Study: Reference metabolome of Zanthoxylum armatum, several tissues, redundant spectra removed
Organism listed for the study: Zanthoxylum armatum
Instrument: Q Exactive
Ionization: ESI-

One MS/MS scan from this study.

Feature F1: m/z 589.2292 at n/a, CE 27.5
[59.014]=213 = C2H3O2-
[71.014]=168 = C3H3O2-
[85.030]=92 = C4H5O2-
[89.025]=109 = C3H5O3-
[101.024]=130 = C4H5O3-
[113.025]=69 = C5H5O3-
[117.035]=309 = C8H5O-
[119.050]=247 = C8H7O-
[145.030]=999 = C9H5O2-
[163.040]=219 = C9H7O3-
[443.192]=755 = C21H31O10-
[444.195]=61
[545.239]=125 = C29H37O10- (CO2 lost)
[589.229]=708 = C30H37O12- (precursor)
Interpretation: The ion is C30H37O12-. Confidence 0.99.
